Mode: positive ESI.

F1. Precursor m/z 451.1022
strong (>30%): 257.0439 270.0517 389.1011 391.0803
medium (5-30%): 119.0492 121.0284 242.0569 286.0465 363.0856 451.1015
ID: Ion formula probably C24H19O9+. CE 27.5.
Peak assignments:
  451.1015 precursor
  391.0803 C22H15O7+
  389.1011 C23H17O6+
  363.0856 C21H15O6+
  286.0465 C15H10O6+•
  270.0517 C15H10O5+•
  257.0439 C14H9O5+
  242.0569 C14H10O4+•
  121.0284 C7H5O2+
  119.0492 C8H7O+

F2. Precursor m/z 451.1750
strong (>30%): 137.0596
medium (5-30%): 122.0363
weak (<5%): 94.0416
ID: The ion is C26H27O7+. CE 27.5.
Peak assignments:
  137.0596 C8H9O2+
  122.0363 C7H6O2+•

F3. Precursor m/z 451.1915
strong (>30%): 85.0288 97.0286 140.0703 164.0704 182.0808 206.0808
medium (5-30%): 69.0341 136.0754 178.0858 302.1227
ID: Likely formula C18H27NO11 ([M+NH4]+, ion C18H31N2O11+). CE 27.5.
Peak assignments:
  302.1227 C13H20NO7+
  206.0808 C11H12NO3+
  182.0808 C9H12NO3+
  178.0858 C10H12NO2+
  164.0704 C9H10NO2+
  140.0703 C7H10NO2+
  136.0754 C8H10NO+
  97.0286 C5H5O2+
  85.0288 C4H5O2+
  69.0341 C4H5O+

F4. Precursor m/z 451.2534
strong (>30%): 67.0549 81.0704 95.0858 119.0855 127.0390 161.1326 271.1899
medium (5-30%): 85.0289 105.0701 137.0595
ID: Likely formula C21H38O10 ([M+H]+, ion C21H39O10+). CE 27.5.
Peak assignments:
  271.1899 C15H27O4+
  161.1326 C12H17+
  137.0595 C8H9O2+
  127.0390 C6H7O3+
  119.0855 C9H11+
  105.0701 C8H9+
  95.0858 C7H11+
  85.0289 C4H5O2+
  81.0704 C6H9+
  67.0549 C5H7+

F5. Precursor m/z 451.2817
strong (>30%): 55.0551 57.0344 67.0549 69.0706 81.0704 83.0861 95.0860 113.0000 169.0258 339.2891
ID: Likely formula C22H43O7P ([M+H]+, ion C22H44O7P+). Class: Glycerophospholipids. CE 27.5.
Peak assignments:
  339.2891 C21H39O3+
  169.0258 C4H10O5P+
  113.0000 CH6O4P+
  95.0860 C7H11+
  83.0861 C6H11+
  81.0704 C6H9+
  69.0706 C5H9+
  67.0549 C5H7+
  57.0344 C3H5O+
  55.0551 C4H7+
Candidates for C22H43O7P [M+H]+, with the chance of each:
  50% CCCCCCCCC=CCCCCCCCC(=O)OCC(O)COP(=O)(O)OC
  7% CCCCCCCCC=CCCCCCCCC(=O)OC(CO)COP(=O)(O)OC
  43% something else

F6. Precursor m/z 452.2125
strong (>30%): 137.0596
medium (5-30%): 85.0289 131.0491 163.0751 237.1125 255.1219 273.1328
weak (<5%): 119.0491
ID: Ion formula probably C19H34NO11+. CE 27.5.
Peak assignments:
  273.1328 C13H21O6+
  255.1219 C13H19O5+
  237.1125 C13H17O4+
  163.0751 C10H11O2+
  137.0596 C8H9O2+
  131.0491 C9H7O+
  119.0491 C8H7O+
  85.0289 C4H5O2+

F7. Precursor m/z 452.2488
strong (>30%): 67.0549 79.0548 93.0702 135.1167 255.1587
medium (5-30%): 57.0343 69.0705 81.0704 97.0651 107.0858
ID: Likely formula C20H34O10 ([M+NH4]+, ion C20H38NO10+). CE 27.5.
Peak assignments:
  255.1587 C14H23O4+
  135.1167 C10H15+
  107.0858 C8H11+
  97.0651 C6H9O+
  93.0702 C7H9+
  81.0704 C6H9+
  79.0548 C6H7+
  69.0705 C5H9+
  67.0549 C5H7+
  57.0343 C3H5O+

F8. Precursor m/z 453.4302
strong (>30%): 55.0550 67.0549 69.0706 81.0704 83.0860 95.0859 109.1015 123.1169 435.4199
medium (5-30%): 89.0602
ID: Likely formula C29H56O3 ([M+H]+, ion C29H57O3+). Class: Fatty Acyls. CE 27.5.
Peak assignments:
  435.4199 C29H55O2+
  123.1169 C9H15+
  109.1015 C8H13+
  95.0859 C7H11+
  83.0860 C6H11+
  81.0704 C6H9+
  69.0706 C5H9+
  67.0549 C5H7+
  55.0550 C4H7+

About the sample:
Organism listed for the study: Cycas revoluta
MS platform: Q Exactive
Dataset: Reference metabolome of Cycas revoluta, several tissues, redundant spectra removed
